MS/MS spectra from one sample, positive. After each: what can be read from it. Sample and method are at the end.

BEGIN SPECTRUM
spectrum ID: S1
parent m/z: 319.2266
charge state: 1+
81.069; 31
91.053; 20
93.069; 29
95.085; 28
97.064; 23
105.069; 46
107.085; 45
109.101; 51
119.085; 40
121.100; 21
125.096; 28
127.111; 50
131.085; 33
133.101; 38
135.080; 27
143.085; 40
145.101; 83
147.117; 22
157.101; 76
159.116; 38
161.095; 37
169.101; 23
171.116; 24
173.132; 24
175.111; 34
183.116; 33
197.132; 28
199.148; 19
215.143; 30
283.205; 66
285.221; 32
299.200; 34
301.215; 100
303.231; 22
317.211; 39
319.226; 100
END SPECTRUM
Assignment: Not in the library, but it fragments like (5alpha)-Estrane-3,17-dione (CC12CCC3C4CCC(=O)CC4CCC3C1CCC2=O) offset by +44.0262 = +C2H4O. Formula C20H30O3, [M+H]+. The scaffold is a hypothesis. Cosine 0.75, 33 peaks. Retention 10.4 min.
Peak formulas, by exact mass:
- m/z 319.226 C20H31O3+ precursor
- m/z 301.215 C20H29O2+ (loss of H2O)
- m/z 283.205 C20H27O+ (loss of 2 H2O)
- m/z 215.143 C15H19O+ (loss of C5H12O2)
- m/z 175.111 C12H15O+ (loss of C8H16O2)
- m/z 161.095 C11H13O+ (loss of C9H18O2)
- m/z 135.080 C9H11O+ (loss of C11H20O2)
- m/z 125.096 C8H13O+ (loss of C12H18O2)
- m/z 119.085 C9H11+
- m/z 109.101 C8H13+
- m/z 107.085 C8H11+
- m/z 105.069 C8H9+
- m/z 97.064 C6H9O+
- m/z 95.085 C7H11+
- m/z 93.069 C7H9+
- m/z 91.053 C7H7+
- m/z 81.069 C6H9+

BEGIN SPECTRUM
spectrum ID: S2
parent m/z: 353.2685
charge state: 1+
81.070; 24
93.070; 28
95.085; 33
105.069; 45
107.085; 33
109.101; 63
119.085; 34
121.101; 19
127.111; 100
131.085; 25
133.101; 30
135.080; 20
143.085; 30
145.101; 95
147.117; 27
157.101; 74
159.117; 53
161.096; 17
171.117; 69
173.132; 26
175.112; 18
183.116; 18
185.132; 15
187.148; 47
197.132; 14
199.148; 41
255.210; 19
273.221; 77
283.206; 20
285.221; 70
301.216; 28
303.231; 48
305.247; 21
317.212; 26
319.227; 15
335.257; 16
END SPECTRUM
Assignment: C21H37O4+; most likely C21H36O4 as [M+H]+. No structure assigned. Retention 10.4 min.
Peak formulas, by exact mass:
- m/z 335.257 C21H35O3+ (loss of H2O)
- m/z 319.227 C20H31O3+ (loss of CH6O)
- m/z 305.247 C20H33O2+ (loss of CH4O2)
- m/z 303.231 C20H31O2+ (loss of CH6O2)
- m/z 301.216 C20H29O2+ (loss of CH8O2)
- m/z 285.221 C20H29O+ (loss of CH8O3)
- m/z 283.206 C20H27O+ (loss of CH10O3)
- m/z 273.221 C19H29O+ (loss of C2H8O3)
- m/z 255.210 C19H27+ (loss of C2H10O4)
- m/z 175.112 C12H15O+ (loss of C9H22O3)
- m/z 161.096 C11H13O+ (loss of C10H24O3)
- m/z 135.080 C9H11O+
- m/z 119.085 C9H11+
- m/z 109.101 C8H13+
- m/z 107.085 C8H11+
- m/z 105.069 C8H9+
- m/z 95.085 C7H11+
- m/z 93.070 C7H9+
- m/z 81.070 C6H9+

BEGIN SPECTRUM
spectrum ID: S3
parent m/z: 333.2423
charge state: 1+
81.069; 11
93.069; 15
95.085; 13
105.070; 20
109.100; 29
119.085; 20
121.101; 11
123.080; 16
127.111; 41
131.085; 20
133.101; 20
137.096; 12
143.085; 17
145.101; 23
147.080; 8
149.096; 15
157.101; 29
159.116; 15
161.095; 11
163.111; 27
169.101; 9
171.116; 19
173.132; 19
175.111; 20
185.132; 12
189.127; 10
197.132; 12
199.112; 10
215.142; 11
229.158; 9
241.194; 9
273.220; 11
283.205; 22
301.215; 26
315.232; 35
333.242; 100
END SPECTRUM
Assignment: Ion formula C21H33O3+; adduct and structure open. Retention 10.4 min.
Peak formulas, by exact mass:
- m/z 333.242 C21H33O3+ precursor
- m/z 315.232 C21H31O2+ (loss of H2O)
- m/z 301.215 C20H29O2+ (loss of CH4O)
- m/z 283.205 C20H27O+ (loss of CH6O2)
- m/z 273.220 C19H29O+ (loss of C2H4O2)
- m/z 241.194 C18H25+ (loss of C3H8O3)
- m/z 229.158 C16H21O+ (loss of C5H12O2)
- m/z 215.142 C15H19O+ (loss of C6H14O2)
- m/z 189.127 C13H17O+ (loss of C8H16O2)
- m/z 175.111 C12H15O+ (loss of C9H18O2)
- m/z 163.111 C11H15O+ (loss of C10H18O2)
- m/z 161.095 C11H13O+ (loss of C10H20O2)
- m/z 149.096 C10H13O+ (loss of C11H20O2)
- m/z 147.080 C10H11O+ (loss of C11H22O2)
- m/z 137.096 C9H13O+ (loss of C12H20O2)
- m/z 123.080 C8H11O+
- m/z 119.085 C9H11+
- m/z 109.100 C8H13+
- m/z 105.070 C8H9+
- m/z 95.085 C7H11+
- m/z 93.069 C7H9+
- m/z 81.069 C6H9+

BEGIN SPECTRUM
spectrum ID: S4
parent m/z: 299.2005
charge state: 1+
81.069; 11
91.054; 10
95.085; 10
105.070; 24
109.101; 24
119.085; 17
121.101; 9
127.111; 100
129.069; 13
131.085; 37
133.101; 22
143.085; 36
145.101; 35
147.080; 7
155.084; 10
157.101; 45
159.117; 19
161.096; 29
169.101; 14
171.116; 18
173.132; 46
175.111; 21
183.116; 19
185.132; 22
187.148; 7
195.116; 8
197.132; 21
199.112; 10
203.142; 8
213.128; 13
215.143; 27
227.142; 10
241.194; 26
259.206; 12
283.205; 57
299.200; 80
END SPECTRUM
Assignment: Ion formula C20H27O2+; adduct and structure open. Retention 10.4 min.
Peak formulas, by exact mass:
- m/z 299.200 C20H27O2+ precursor
- m/z 241.194 C18H25+ (loss of C2H2O2)
- m/z 227.142 C16H19O+ (loss of C4H8O)
- m/z 215.143 C15H19O+ (loss of C5H8O)
- m/z 213.128 C15H17O+ (loss of C5H10O)
- m/z 203.142 C14H19O+ (loss of C6H8O)
- m/z 199.112 C14H15O+ (loss of C6H12O)
- m/z 195.116 C15H15+ (loss of C5H12O2)
- m/z 175.111 C12H15O+ (loss of C8H12O)
- m/z 161.096 C11H13O+ (loss of C9H14O)
- m/z 155.084 C12H11+ (loss of C8H16O2)
- m/z 147.080 C10H11O+ (loss of C10H16O)
- m/z 129.069 C10H9+ (loss of C10H18O2)
- m/z 119.085 C9H11+ (loss of C11H16O2)
- m/z 109.101 C8H13+ (loss of C12H14O2)
- m/z 105.070 C8H9+ (loss of C12H18O2)
- m/z 95.085 C7H11+
- m/z 91.054 C7H7+
- m/z 81.069 C6H9+

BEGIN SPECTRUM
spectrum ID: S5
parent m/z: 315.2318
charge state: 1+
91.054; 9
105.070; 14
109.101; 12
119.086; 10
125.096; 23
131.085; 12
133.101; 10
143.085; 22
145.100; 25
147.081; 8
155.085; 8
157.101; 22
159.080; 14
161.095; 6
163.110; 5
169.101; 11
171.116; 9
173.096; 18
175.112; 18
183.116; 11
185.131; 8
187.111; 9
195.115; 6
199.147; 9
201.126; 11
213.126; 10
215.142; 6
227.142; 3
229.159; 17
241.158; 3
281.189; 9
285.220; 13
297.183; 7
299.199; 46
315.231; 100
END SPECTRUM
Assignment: Ion formula C21H31O2+; adduct and structure open. May be an in-source fragment of S3. Retention 10.5 min.
Peak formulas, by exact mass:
- m/z 315.231 C21H31O2+ precursor
- m/z 299.199 C20H27O2+ (loss of CH4)
- m/z 285.220 C20H29O+ (loss of CH2O)
- m/z 281.189 C20H25O+ (loss of CH6O)
- m/z 241.158 C17H21O+ (loss of C4H10O)
- m/z 229.159 C16H21O+ (loss of C5H10O)
- m/z 227.142 C16H19O+ (loss of C5H12O)
- m/z 215.142 C15H19O+ (loss of C6H12O)
- m/z 213.126 C15H17O+ (loss of C6H14O)
- m/z 201.126 C14H17O+ (loss of C7H14O)
- m/z 187.111 C13H15O+ (loss of C8H16O)
- m/z 175.112 C12H15O+ (loss of C9H16O)
- m/z 173.096 C12H13O+ (loss of C9H18O)
- m/z 163.110 C11H15O+ (loss of C10H16O)
- m/z 159.080 C11H11O+ (loss of C10H20O)
- m/z 155.085 C12H11+ (loss of C9H20O2)
- m/z 147.081 C10H11O+ (loss of C11H20O)
- m/z 125.096 C8H13O+ (loss of C13H18O)
- m/z 119.086 C9H11+ (loss of C12H20O2)
- m/z 109.101 C8H13+
- m/z 105.070 C8H9+
- m/z 91.054 C7H7+

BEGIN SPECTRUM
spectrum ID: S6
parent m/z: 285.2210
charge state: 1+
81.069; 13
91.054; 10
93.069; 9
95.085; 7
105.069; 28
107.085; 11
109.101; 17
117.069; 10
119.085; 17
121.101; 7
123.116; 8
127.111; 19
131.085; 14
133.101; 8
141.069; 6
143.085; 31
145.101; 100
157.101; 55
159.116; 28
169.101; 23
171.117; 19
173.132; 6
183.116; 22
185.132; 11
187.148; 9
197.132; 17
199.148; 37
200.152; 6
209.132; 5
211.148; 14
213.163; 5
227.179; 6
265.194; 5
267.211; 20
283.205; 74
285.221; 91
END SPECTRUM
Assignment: Ion formula C20H29O+; adduct and structure open. Retention 10.5 min.
Peak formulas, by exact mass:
- m/z 285.221 C20H29O+ precursor
- m/z 267.211 C20H27+ (loss of H2O)
- m/z 227.179 C17H23+ (loss of C3H6O)
- m/z 213.163 C16H21+ (loss of C4H8O)
- m/z 141.069 C11H9+ (loss of C9H20O)
- m/z 123.116 C9H15+ (loss of C11H14O)
- m/z 119.085 C9H11+ (loss of C11H18O)
- m/z 117.069 C9H9+ (loss of C11H20O)
- m/z 109.101 C8H13+ (loss of C12H16O)
- m/z 107.085 C8H11+ (loss of C12H18O)
- m/z 105.069 C8H9+ (loss of C12H20O)
- m/z 95.085 C7H11+ (loss of C13H18O)
- m/z 93.069 C7H9+ (loss of C13H20O)
- m/z 91.054 C7H7+ (loss of C13H22O)
- m/z 81.069 C6H9+

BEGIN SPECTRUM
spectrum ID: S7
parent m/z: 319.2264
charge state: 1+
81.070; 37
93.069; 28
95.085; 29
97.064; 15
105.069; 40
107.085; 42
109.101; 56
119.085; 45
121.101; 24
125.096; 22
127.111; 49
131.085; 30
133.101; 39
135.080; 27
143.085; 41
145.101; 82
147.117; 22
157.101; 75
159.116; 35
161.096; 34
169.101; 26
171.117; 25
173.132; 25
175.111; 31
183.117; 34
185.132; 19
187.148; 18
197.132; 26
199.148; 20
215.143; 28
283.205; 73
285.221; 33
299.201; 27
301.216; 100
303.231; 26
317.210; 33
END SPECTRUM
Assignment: Level 3: related to the [M+H]+ ion of (5alpha)-Estrane-3,17-dione, CC12CCC3C4CCC(=O)CC4CCC3C1CCC2=O, with +C2H4O (+44.0262 Da). Formula C20H30O3, [M+H]+. The formula is firmer than the structure. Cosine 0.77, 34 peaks. Possibly an in-source product of S2. Retention 10.5 min.
Peak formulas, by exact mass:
- m/z 301.216 C20H29O2+ (loss of H2O)
- m/z 283.205 C20H27O+ (loss of 2 H2O)
- m/z 215.143 C15H19O+ (loss of C5H12O2)
- m/z 175.111 C12H15O+ (loss of C8H16O2)
- m/z 161.096 C11H13O+ (loss of C9H18O2)
- m/z 135.080 C9H11O+ (loss of C11H20O2)
- m/z 125.096 C8H13O+ (loss of C12H18O2)
- m/z 119.085 C9H11+
- m/z 109.101 C8H13+
- m/z 107.085 C8H11+
- m/z 105.069 C8H9+
- m/z 97.064 C6H9O+
- m/z 95.085 C7H11+
- m/z 93.069 C7H9+
- m/z 81.070 C6H9+

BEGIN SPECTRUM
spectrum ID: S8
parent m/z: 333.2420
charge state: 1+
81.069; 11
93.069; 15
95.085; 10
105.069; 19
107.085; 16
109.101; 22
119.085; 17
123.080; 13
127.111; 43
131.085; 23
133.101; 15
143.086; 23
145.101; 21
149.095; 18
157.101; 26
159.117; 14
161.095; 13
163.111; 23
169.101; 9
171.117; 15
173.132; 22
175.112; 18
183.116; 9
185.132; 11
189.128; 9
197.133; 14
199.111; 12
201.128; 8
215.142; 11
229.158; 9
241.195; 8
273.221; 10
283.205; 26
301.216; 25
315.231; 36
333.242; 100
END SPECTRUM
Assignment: Ion formula C21H33O3+; adduct and structure open. Retention 10.5 min.
Peak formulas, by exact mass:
- m/z 333.242 C21H33O3+ precursor
- m/z 315.231 C21H31O2+ (loss of H2O)
- m/z 301.216 C20H29O2+ (loss of CH4O)
- m/z 283.205 C20H27O+ (loss of CH6O2)
- m/z 273.221 C19H29O+ (loss of C2H4O2)
- m/z 241.195 C18H25+ (loss of C3H8O3)
- m/z 229.158 C16H21O+ (loss of C5H12O2)
- m/z 215.142 C15H19O+ (loss of C6H14O2)
- m/z 201.128 C14H17O+ (loss of C7H16O2)
- m/z 189.128 C13H17O+ (loss of C8H16O2)
- m/z 175.112 C12H15O+ (loss of C9H18O2)
- m/z 163.111 C11H15O+ (loss of C10H18O2)
- m/z 161.095 C11H13O+ (loss of C10H20O2)
- m/z 149.095 C10H13O+ (loss of C11H20O2)
- m/z 123.080 C8H11O+
- m/z 119.085 C9H11+
- m/z 109.101 C8H13+
- m/z 107.085 C8H11+
- m/z 105.069 C8H9+
- m/z 95.085 C7H11+
- m/z 93.069 C7H9+
- m/z 81.069 C6H9+

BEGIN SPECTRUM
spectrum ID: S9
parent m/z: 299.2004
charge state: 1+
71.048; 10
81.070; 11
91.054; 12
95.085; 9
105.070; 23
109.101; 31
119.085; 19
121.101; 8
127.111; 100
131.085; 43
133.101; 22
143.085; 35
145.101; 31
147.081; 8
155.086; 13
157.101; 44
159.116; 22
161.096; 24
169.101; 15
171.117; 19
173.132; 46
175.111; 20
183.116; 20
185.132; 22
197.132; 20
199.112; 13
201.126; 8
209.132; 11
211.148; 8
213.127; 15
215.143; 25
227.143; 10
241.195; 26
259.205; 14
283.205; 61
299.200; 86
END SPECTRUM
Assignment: Ion formula C20H27O2+; adduct and structure open. Retention 10.5 min.
Peak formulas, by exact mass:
- m/z 299.200 C20H27O2+ precursor
- m/z 241.195 C18H25+ (loss of C2H2O2)
- m/z 227.143 C16H19O+ (loss of C4H8O)
- m/z 215.143 C15H19O+ (loss of C5H8O)
- m/z 213.127 C15H17O+ (loss of C5H10O)
- m/z 209.132 C16H17+ (loss of C4H10O2)
- m/z 201.126 C14H17O+ (loss of C6H10O)
- m/z 199.112 C14H15O+ (loss of C6H12O)
- m/z 175.111 C12H15O+ (loss of C8H12O)
- m/z 161.096 C11H13O+ (loss of C9H14O)
- m/z 155.086 C12H11+ (loss of C8H16O2)
- m/z 147.081 C10H11O+ (loss of C10H16O)
- m/z 119.085 C9H11+ (loss of C11H16O2)
- m/z 109.101 C8H13+ (loss of C12H14O2)
- m/z 105.070 C8H9+ (loss of C12H18O2)
- m/z 95.085 C7H11+
- m/z 91.054 C7H7+
- m/z 81.070 C6H9+
- m/z 71.048 C4H7O+

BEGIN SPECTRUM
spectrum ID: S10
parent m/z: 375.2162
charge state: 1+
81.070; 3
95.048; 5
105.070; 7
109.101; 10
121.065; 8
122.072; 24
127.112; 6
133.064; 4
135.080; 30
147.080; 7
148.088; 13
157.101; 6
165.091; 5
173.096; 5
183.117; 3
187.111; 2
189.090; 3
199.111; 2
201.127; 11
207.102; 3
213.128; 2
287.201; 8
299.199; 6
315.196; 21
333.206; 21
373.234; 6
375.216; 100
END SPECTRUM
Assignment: Ion formula C22H31O5+; adduct and structure open. Retention 10.5 min.
Peak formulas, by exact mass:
- m/z 375.216 C22H31O5+ precursor
- m/z 333.206 C20H29O4+ (loss of C2H2O)
- m/z 315.196 C20H27O3+ (loss of C2H4O2)
- m/z 299.199 C20H27O2+ (loss of C2H4O3)
- m/z 287.201 C19H27O2+ (loss of C3H4O3)
- m/z 213.128 C15H17O+ (loss of C7H14O4)
- m/z 207.102 C12H15O3+ (loss of C10H16O2)
- m/z 201.127 C14H17O+ (loss of C8H14O4)
- m/z 199.111 C14H15O+ (loss of C8H16O4)
- m/z 189.090 C12H13O2+ (loss of C10H18O3)
- m/z 187.111 C13H15O+ (loss of C9H16O4)
- m/z 173.096 C12H13O+
- m/z 165.091 C10H13O2+
- m/z 148.088 C10H12O+•
- m/z 147.080 C10H11O+
- m/z 135.080 C9H11O+
- m/z 133.064 C9H9O+
- m/z 122.072 C8H10O+•
- m/z 121.065 C8H9O+
- m/z 109.101 C8H13+
- m/z 105.070 C8H9+
- m/z 95.048 C6H7O+
- m/z 81.070 C6H9+

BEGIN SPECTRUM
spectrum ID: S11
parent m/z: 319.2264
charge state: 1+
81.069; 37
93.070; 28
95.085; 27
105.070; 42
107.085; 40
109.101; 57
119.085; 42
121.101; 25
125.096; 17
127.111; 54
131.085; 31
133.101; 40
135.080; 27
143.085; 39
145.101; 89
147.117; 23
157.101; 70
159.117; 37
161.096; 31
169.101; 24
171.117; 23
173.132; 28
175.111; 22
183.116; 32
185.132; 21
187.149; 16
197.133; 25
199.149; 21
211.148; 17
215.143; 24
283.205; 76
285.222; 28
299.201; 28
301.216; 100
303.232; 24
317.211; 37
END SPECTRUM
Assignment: Ion formula C20H31O3+; adduct and structure open. Retention 10.5 min.
Peak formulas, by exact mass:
- m/z 301.216 C20H29O2+ (loss of H2O)
- m/z 283.205 C20H27O+ (loss of 2 H2O)
- m/z 215.143 C15H19O+ (loss of C5H12O2)
- m/z 175.111 C12H15O+ (loss of C8H16O2)
- m/z 161.096 C11H13O+ (loss of C9H18O2)
- m/z 135.080 C9H11O+ (loss of C11H20O2)
- m/z 125.096 C8H13O+ (loss of C12H18O2)
- m/z 119.085 C9H11+
- m/z 109.101 C8H13+
- m/z 107.085 C8H11+
- m/z 105.070 C8H9+
- m/z 95.085 C7H11+
- m/z 93.070 C7H9+
- m/z 81.069 C6H9+

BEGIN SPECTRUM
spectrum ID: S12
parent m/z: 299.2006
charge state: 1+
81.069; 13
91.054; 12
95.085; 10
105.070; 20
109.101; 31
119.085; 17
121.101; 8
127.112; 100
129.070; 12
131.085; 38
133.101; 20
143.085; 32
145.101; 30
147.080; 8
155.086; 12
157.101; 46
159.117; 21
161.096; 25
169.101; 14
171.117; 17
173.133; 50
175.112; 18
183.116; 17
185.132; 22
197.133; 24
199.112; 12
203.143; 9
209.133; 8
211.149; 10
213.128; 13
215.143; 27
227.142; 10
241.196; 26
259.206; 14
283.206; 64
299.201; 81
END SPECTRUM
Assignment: Ion formula C20H27O2+; adduct and structure open. Retention 10.5 min.
Peak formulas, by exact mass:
- m/z 299.201 C20H27O2+ precursor
- m/z 241.196 C18H25+ (loss of C2H2O2)
- m/z 227.142 C16H19O+ (loss of C4H8O)
- m/z 215.143 C15H19O+ (loss of C5H8O)
- m/z 209.133 C16H17+ (loss of C4H10O2)
- m/z 203.143 C14H19O+ (loss of C6H8O)
- m/z 199.112 C14H15O+ (loss of C6H12O)
- m/z 175.112 C12H15O+ (loss of C8H12O)
- m/z 161.096 C11H13O+ (loss of C9H14O)
- m/z 155.086 C12H11+ (loss of C8H16O2)
- m/z 147.080 C10H11O+ (loss of C10H16O)
- m/z 129.070 C10H9+ (loss of C10H18O2)
- m/z 119.085 C9H11+ (loss of C11H16O2)
- m/z 109.101 C8H13+ (loss of C12H14O2)
- m/z 105.070 C8H9+ (loss of C12H18O2)
- m/z 95.085 C7H11+
- m/z 91.054 C7H7+
- m/z 81.069 C6H9+

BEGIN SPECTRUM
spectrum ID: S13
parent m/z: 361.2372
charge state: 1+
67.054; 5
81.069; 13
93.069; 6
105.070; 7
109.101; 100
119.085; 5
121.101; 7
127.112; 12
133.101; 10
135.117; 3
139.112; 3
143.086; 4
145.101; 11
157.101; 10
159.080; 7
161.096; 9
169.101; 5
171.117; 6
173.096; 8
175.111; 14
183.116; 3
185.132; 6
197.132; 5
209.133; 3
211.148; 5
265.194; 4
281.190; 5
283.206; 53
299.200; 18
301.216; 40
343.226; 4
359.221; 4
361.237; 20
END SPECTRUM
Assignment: Ion formula C22H33O4+; adduct and structure open. Retention 10.5 min.
Peak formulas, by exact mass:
- m/z 361.237 C22H33O4+ precursor
- m/z 301.216 C20H29O2+ (loss of C2H4O2)
- m/z 299.200 C20H27O2+ (loss of C2H6O2)
- m/z 283.206 C20H27O+ (loss of C2H6O3)
- m/z 281.190 C20H25O+ (loss of C2H8O3)
- m/z 265.194 C20H25+ (loss of C2H8O4)
- m/z 175.111 C12H15O+ (loss of C10H18O3)
- m/z 173.096 C12H13O+ (loss of C10H20O3)
- m/z 161.096 C11H13O+
- m/z 159.080 C11H11O+
- m/z 119.085 C9H11+
- m/z 109.101 C8H13+
- m/z 105.070 C8H9+
- m/z 93.069 C7H9+
- m/z 81.069 C6H9+
- m/z 67.054 C5H7+

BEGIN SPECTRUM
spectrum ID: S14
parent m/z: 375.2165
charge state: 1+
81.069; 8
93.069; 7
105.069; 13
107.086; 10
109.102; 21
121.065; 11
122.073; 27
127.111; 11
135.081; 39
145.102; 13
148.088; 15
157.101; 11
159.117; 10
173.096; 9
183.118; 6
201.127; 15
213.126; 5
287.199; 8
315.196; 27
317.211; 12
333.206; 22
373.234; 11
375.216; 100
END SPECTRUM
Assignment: Ion formula C22H31O5+; adduct and structure open. Retention 10.5 min.
Peak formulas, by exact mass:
- m/z 375.216 C22H31O5+ precursor
- m/z 333.206 C20H29O4+ (loss of C2H2O)
- m/z 317.211 C20H29O3+ (loss of C2H2O2)
- m/z 315.196 C20H27O3+ (loss of C2H4O2)
- m/z 287.199 C19H27O2+ (loss of C3H4O3)
- m/z 213.126 C15H17O+ (loss of C7H14O4)
- m/z 201.127 C14H17O+ (loss of C8H14O4)
- m/z 173.096 C12H13O+
- m/z 148.088 C10H12O+•
- m/z 135.081 C9H11O+
- m/z 122.073 C8H10O+•
- m/z 121.065 C8H9O+
- m/z 109.102 C8H13+
- m/z 107.086 C8H11+
- m/z 105.069 C8H9+
- m/z 93.069 C7H9+
- m/z 81.069 C6H9+

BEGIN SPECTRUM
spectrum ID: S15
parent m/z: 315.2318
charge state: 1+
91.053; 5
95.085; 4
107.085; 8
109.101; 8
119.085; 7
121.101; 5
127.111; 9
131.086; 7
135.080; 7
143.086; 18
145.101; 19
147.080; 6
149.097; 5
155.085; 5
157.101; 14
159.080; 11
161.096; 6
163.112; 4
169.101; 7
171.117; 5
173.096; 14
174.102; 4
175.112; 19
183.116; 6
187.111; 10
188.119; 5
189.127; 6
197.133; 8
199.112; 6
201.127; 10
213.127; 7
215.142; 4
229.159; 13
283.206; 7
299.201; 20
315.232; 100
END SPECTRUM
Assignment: Ion formula C21H31O2+; adduct and structure open. Retention 10.5 min.
Peak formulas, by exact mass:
- m/z 315.232 C21H31O2+ precursor
- m/z 299.201 C20H27O2+ (loss of CH4)
- m/z 283.206 C20H27O+ (loss of CH4O)
- m/z 229.159 C16H21O+ (loss of C5H10O)
- m/z 215.142 C15H19O+ (loss of C6H12O)
- m/z 213.127 C15H17O+ (loss of C6H14O)
- m/z 201.127 C14H17O+ (loss of C7H14O)
- m/z 189.127 C13H17O+ (loss of C8H14O)
- m/z 188.119 C13H16O+•
- m/z 187.111 C13H15O+ (loss of C8H16O)
- m/z 175.112 C12H15O+ (loss of C9H16O)
- m/z 173.096 C12H13O+ (loss of C9H18O)
- m/z 163.112 C11H15O+ (loss of C10H16O)
- m/z 161.096 C11H13O+ (loss of C10H18O)
- m/z 159.080 C11H11O+ (loss of C10H20O)
- m/z 155.085 C12H11+ (loss of C9H20O2)
- m/z 147.080 C10H11O+ (loss of C11H20O)
- m/z 135.080 C9H11O+ (loss of C12H20O)
- m/z 119.085 C9H11+ (loss of C12H20O2)
- m/z 109.101 C8H13+
- m/z 107.085 C8H11+
- m/z 95.085 C7H11+
- m/z 91.053 C7H7+

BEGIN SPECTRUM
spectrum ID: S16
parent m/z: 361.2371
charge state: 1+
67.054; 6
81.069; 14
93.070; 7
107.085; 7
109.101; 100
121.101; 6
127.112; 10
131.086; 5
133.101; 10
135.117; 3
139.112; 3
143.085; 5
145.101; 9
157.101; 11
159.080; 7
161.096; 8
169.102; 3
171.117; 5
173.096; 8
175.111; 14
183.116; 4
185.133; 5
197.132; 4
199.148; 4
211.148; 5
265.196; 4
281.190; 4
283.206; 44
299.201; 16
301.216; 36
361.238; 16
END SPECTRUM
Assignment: Ion formula C22H33O4+; adduct and structure open. Retention 10.5 min.
Peak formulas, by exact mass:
- m/z 361.238 C22H33O4+ precursor
- m/z 301.216 C20H29O2+ (loss of C2H4O2)
- m/z 299.201 C20H27O2+ (loss of C2H6O2)
- m/z 283.206 C20H27O+ (loss of C2H6O3)
- m/z 281.190 C20H25O+ (loss of C2H8O3)
- m/z 175.111 C12H15O+ (loss of C10H18O3)
- m/z 173.096 C12H13O+ (loss of C10H20O3)
- m/z 161.096 C11H13O+
- m/z 159.080 C11H11O+
- m/z 109.101 C8H13+
- m/z 107.085 C8H11+
- m/z 93.070 C7H9+
- m/z 81.069 C6H9+
- m/z 67.054 C5H7+

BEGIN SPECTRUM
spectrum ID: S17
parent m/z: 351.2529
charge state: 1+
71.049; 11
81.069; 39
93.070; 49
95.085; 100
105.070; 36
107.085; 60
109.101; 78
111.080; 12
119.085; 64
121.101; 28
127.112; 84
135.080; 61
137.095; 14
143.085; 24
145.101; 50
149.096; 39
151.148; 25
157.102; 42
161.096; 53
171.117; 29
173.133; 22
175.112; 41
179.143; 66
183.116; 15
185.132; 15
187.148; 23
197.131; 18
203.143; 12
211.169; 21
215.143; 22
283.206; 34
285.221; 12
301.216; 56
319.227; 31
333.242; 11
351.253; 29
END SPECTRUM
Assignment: Ion formula C21H35O4+; adduct and structure open. Retention 10.5 min.
Peak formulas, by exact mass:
- m/z 351.253 C21H35O4+ precursor
- m/z 333.242 C21H33O3+ (loss of H2O)
- m/z 319.227 C20H31O3+ (loss of CH4O)
- m/z 301.216 C20H29O2+ (loss of CH6O2)
- m/z 285.221 C20H29O+ (loss of CH6O3)
- m/z 283.206 C20H27O+ (loss of CH8O3)
- m/z 211.169 C13H23O2+ (loss of C8H12O2)
- m/z 203.143 C14H19O+ (loss of C7H16O3)
- m/z 179.143 C12H19O+ (loss of C9H16O3)
- m/z 175.112 C12H15O+ (loss of C9H20O3)
- m/z 161.096 C11H13O+ (loss of C10H22O3)
- m/z 151.148 C11H19+
- m/z 149.096 C10H13O+
- m/z 137.095 C9H13O+
- m/z 135.080 C9H11O+
- m/z 119.085 C9H11+
- m/z 111.080 C7H11O+
- m/z 109.101 C8H13+
- m/z 107.085 C8H11+
- m/z 105.070 C8H9+
- m/z 95.085 C7H11+
- m/z 93.070 C7H9+
- m/z 81.069 C6H9+
- m/z 71.049 C4H7O+

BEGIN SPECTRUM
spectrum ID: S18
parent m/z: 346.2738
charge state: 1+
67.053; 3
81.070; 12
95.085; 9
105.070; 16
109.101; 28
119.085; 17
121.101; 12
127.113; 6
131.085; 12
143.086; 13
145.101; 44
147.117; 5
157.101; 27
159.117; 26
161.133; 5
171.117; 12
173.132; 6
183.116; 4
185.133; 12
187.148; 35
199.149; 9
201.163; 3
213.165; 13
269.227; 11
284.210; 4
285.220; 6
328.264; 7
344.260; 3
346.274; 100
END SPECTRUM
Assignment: C22H36NO2+; most likely C22H35NO2 as [M+H]+. No structure assigned. Retention 10.5 min.
Peak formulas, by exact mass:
- m/z 346.274 C22H36NO2+ precursor
- m/z 328.264 C22H34NO+ (loss of H2O)
- m/z 285.220 C20H29O+ (loss of C2H7NO)
- m/z 269.227 C20H29+ (loss of C2H7NO2)
- m/z 201.163 C15H21+ (loss of C7H15NO2)
- m/z 161.133 C12H17+ (loss of C10H19NO2)
- m/z 119.085 C9H11+
- m/z 109.101 C8H13+
- m/z 105.070 C8H9+
- m/z 95.085 C7H11+
- m/z 81.070 C6H9+
- m/z 67.053 C5H7+
Possible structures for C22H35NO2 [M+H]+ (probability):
- Himbacine, CC1OC(=O)C2CC3CCCCC3C(C=CC3CCCC(C)N3C)C12: 0.13
- C=C(C1C2CCCCC2CC2C(=O)OC(C)C21)C1CCCC(C)N1C: 0.06
- other: 0.81

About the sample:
Source: Dictyota pinnatifida
MS platform: impact II
Preparation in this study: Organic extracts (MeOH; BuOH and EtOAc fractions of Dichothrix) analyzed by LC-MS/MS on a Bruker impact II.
Study: Sea Urchin Feeding studies
